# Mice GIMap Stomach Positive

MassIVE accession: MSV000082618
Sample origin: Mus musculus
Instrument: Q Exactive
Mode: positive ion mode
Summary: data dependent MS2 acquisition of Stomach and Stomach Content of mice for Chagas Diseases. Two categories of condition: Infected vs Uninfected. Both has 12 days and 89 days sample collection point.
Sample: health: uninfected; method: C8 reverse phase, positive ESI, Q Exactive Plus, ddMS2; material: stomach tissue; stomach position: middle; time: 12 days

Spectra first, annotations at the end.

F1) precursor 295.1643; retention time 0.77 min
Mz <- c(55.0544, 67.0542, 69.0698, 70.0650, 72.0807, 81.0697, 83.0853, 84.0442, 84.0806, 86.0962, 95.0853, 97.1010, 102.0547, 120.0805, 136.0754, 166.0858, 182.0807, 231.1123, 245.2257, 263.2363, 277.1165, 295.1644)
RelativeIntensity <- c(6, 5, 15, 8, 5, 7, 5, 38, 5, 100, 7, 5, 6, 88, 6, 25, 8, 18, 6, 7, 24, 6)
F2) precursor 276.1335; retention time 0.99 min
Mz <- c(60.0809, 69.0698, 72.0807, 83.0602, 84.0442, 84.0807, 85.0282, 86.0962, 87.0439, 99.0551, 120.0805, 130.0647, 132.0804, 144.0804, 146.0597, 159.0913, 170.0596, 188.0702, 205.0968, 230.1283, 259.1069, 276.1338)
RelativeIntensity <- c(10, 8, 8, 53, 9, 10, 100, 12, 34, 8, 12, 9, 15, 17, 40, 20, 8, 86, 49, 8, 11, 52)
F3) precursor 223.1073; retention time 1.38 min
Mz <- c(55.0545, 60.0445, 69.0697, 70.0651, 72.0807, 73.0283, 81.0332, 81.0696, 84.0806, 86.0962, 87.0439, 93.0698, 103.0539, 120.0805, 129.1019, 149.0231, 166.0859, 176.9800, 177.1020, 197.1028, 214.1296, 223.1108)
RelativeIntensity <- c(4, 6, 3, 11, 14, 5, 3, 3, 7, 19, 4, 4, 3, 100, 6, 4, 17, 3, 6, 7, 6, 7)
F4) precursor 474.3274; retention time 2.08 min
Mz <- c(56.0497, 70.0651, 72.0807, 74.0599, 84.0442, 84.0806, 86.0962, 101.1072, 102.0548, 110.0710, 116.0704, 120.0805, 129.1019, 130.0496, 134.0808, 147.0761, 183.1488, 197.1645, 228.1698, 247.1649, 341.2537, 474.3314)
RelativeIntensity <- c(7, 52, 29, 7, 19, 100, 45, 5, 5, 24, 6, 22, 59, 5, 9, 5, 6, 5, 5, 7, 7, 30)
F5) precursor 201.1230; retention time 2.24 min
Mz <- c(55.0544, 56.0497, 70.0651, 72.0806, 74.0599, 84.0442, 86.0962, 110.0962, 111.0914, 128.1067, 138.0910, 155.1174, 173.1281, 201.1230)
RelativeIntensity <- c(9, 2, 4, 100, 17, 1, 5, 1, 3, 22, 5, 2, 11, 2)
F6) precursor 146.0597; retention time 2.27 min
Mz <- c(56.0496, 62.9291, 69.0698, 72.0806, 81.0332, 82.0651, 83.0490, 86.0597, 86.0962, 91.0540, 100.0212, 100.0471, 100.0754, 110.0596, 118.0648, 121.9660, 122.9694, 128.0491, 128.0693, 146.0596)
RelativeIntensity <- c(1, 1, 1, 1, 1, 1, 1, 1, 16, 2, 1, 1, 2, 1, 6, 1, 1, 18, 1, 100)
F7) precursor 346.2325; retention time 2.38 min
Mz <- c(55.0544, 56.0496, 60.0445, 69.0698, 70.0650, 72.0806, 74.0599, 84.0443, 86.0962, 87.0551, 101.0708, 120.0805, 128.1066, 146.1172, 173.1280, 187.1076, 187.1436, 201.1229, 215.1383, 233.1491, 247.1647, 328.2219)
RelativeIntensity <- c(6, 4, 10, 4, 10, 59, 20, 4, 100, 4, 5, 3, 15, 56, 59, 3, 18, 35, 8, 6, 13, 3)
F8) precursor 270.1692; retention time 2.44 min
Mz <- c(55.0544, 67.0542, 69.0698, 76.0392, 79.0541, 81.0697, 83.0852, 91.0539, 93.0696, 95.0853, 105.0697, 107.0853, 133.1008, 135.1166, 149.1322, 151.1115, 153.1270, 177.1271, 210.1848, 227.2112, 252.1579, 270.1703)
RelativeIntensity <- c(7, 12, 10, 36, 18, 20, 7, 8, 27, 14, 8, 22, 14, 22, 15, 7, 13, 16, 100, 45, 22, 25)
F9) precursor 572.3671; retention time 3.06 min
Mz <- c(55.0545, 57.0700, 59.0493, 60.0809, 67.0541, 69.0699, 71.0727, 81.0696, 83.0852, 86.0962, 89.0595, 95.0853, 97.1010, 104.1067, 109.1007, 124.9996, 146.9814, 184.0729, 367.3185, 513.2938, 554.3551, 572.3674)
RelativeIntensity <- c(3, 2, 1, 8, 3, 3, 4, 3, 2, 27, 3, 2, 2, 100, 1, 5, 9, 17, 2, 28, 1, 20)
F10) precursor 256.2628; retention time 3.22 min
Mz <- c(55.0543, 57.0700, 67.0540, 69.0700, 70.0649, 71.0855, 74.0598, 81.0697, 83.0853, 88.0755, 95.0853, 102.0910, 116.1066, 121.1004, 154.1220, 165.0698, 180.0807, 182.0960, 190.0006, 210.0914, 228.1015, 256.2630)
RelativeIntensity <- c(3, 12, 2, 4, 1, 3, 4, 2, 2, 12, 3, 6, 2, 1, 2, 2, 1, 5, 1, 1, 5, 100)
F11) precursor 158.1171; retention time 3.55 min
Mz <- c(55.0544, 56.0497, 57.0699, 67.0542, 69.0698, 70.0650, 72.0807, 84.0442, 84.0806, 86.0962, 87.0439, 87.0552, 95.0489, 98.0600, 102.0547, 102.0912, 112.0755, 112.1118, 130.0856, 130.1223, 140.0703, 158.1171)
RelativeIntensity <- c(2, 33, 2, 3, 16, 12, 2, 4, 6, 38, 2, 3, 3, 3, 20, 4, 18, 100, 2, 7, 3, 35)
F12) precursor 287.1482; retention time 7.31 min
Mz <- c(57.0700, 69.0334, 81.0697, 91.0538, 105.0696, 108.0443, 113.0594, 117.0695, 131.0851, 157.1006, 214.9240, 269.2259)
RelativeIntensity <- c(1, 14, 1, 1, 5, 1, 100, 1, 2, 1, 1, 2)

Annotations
F1 (295.1643): Likely formula C15H22N2O4 ([M+H]+, ion C15H23N2O4+).
Assigned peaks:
295.1644 = C15H23N2O4+ (precursor)
231.1123 = C13H15N2O2+ (loss of C2H8O2)
182.0807 = C9H12NO3+
166.0858 = C9H12NO2+
136.0754 = C8H10NO+
120.0805 = C8H10N+
102.0547 = C4H8NO2+
97.1010 = C7H13+
95.0853 = C7H11+
86.0962 = C5H12N+
84.0806 = C5H10N+
84.0442 = C4H6NO+
83.0853 = C6H11+
81.0697 = C6H9+
72.0807 = C4H10N+
70.0650 = C4H8N+
69.0698 = C5H9+
67.0542 = C5H7+
55.0544 = C4H7+
F2 (276.1335): The ion is C14H18N3O3+. Class: Carboxylic acids and derivatives.
Assigned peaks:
276.1338 = C14H18N3O3+ (precursor)
259.1069 = C14H15N2O3+ (loss of NH3)
230.1283 = C13H16N3O+ (loss of CH2O2)
205.0968 = C11H13N2O2+ (loss of C3H5NO)
188.0702 = C11H10NO2+ (loss of C3H8N2O)
170.0596 = C11H8NO+
159.0913 = C10H11N2+
146.0597 = C9H8NO+
144.0804 = C10H10N+
132.0804 = C9H10N+
130.0647 = C9H8N+
120.0805 = C8H10N+
99.0551 = C4H7N2O+
87.0439 = C4H7O2+
86.0962 = C5H12N+
85.0282 = C4H5O2+
84.0807 = C5H10N+
84.0442 = C4H6NO+
83.0602 = C4H7N2+
72.0807 = C4H10N+
69.0698 = C5H9+
60.0809 = C3H10N+
F3 (223.1073): The ion is C11H15N2O3+. (p = 1.00).
Assigned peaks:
177.1020 = C10H13N2O+ (loss of CH2O2)
166.0859 = C9H12NO2+ (loss of C2H3NO)
120.0805 = C8H10N+
86.0962 = C5H12N+
84.0806 = C5H10N+
73.0283 = C3H5O2+
72.0807 = C4H10N+
70.0651 = C4H8N+
60.0445 = C2H6NO+
F4 (474.3274): Likely formula C22H43N5O6 ([M+H]+, ion C22H44N5O6+). (p = 0.94).
Assigned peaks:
474.3314 = C22H44N5O6+ (precursor)
341.2537 = C17H33N4O3+
247.1649 = C11H23N2O4+
228.1698 = C11H22N3O2+
197.1645 = C11H21N2O+
183.1488 = C10H19N2O+
147.0761 = C5H11N2O3+
134.0808 = C5H12NO3+
130.0496 = C5H8NO3+
129.1019 = C6H13N2O+
120.0805 = C8H10N+
116.0704 = C5H10NO2+
110.0710 = C5H8N3+
102.0548 = C4H8NO2+
101.1072 = C5H13N2+
86.0962 = C5H12N+
84.0806 = C5H10N+
84.0442 = C4H6NO+
74.0599 = C3H8NO+
72.0807 = C4H10N+
70.0651 = C4H8N+
56.0497 = C3H6N+
F5 (201.1230): The ion is C9H17N2O3+. Class: Carboxylic acids and derivatives.
Assigned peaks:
201.1230 = C9H17N2O3+ (precursor)
173.1281 = C8H17N2O2+ (loss of CO)
138.0910 = C8H12NO+ (loss of CH5NO2)
128.1067 = C7H14NO+ (loss of C2H3NO2)
86.0962 = C5H12N+
74.0599 = C3H8NO+
72.0806 = C4H10N+
55.0544 = C4H7+
F6 (146.0597): The ion is C9H8NO+. (p = 1.00).
Assigned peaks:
146.0596 = C9H8NO+ (precursor)
128.0491 = C9H6N+ (loss of H2O)
118.0648 = C8H8N+ (loss of CO)
91.0540 = C7H7+ (loss of C2HNO)
F7 (346.2325): Likely formula C16H31N3O5 ([M+H]+, ion C16H32N3O5+).
Assigned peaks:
247.1647 = C11H23N2O4+ (loss of C5H9NO)
233.1491 = C10H21N2O4+
215.1383 = C10H19N2O3+
201.1229 = C9H17N2O3+
187.1436 = C9H19N2O2+
173.1280 = C8H17N2O2+
146.1172 = C7H16NO2+
128.1066 = C7H14NO+
101.0708 = C4H9N2O+
87.0551 = C3H7N2O+
86.0962 = C5H12N+
84.0443 = C4H6NO+
74.0599 = C3H8NO+
72.0806 = C4H10N+
70.0650 = C4H8N+
69.0698 = C5H9+
60.0445 = C2H6NO+
56.0496 = C3H6N+
55.0544 = C4H7+
F8 (270.1692): The ion is C14H24NO4+. Class: Carboxylic acids and derivatives.
Assigned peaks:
270.1703 = C14H24NO4+ (precursor)
252.1579 = C14H22NO3+ (loss of H2O)
177.1271 = C12H17O+ (loss of C2H7NO3)
153.1270 = C10H17O+
151.1115 = C10H15O+
149.1322 = C11H17+
135.1166 = C10H15+
133.1008 = C10H13+
107.0853 = C8H11+
105.0697 = C8H9+
95.0853 = C7H11+
93.0696 = C7H9+
91.0539 = C7H7+
83.0852 = C6H11+
81.0697 = C6H9+
79.0541 = C6H7+
76.0392 = C2H6NO2+
69.0698 = C5H9+
67.0542 = C5H7+
55.0544 = C4H7+
Chance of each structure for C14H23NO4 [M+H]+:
CCCCCC1C(=O)CCC1CC(=O)NCC(=O)O (in silico), p=0.12
not listed, p=0.88
F9 (572.3671): Likely formula C28H56NO7P ([M+Na]+, ion C28H56NNaO7P+).
Assigned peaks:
572.3674 = C28H56NNaO7P+ (precursor)
513.2938 = C25H47NaO7P+ (loss of C3H9N)
146.9814 = C2H5NaO4P+
104.1067 = C5H14NO+
86.0962 = C5H12N+
60.0809 = C3H10N+
F10 (256.2628): The ion is C16H34NO+. (p = 0.99).
Assigned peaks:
256.2630 = C16H34NO+ (precursor)
121.1004 = C9H13+
116.1066 = C6H14NO+
102.0910 = C5H12NO+
95.0853 = C7H11+
88.0755 = C4H10NO+
83.0853 = C6H11+
81.0697 = C6H9+
74.0598 = C3H8NO+
71.0855 = C5H11+
70.0649 = C4H8N+
69.0700 = C5H9+
67.0540 = C5H7+
57.0700 = C4H9+
55.0543 = C4H7+
F11 (158.1171): Level 3: related to the [M+H]+ ion of 2-methyl-2-(piperidin-1-yl)propanoic acid, CC(C)(C(=O)O)N1CCCCC1, with -CH2 (-14.0157 Da). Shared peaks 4, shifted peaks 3. Likely C8H15NO2, observed as [M+H]+. The scaffold is a hypothesis.
Assigned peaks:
158.1171 = C8H16NO2+ (precursor)
112.1118 = C7H14N+ (loss of CH2O2)
87.0439 = C4H7O2+ (loss of C4H9N)
86.0962 = C5H12N+ (loss of C3H4O2)
84.0806 = C5H10N+ (loss of C3H6O2)
72.0807 = C4H10N+ (loss of C4H6O2)
70.0650 = C4H8N+ (loss of C4H8O2)
69.0698 = C5H9+ (loss of C3H7NO2)
56.0497 = C3H6N+
55.0544 = C4H7+
F12 (287.1482): Likely formula C14H22O6 ([M+H]+, ion C14H23O6+). (p = 0.87).
Assigned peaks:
113.0594 = C6H9O2+
105.0696 = C8H9+
69.0334 = C4H5O+
Chance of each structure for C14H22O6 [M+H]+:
C=C(C)C(=O)OCCOCCOCCOC(=O)C(=C)C, p=0.37
C=C(C)C(=O)OC(C)OCCOC(C)OC(=O)C(=C)C, p=0.07
not listed, p=0.56
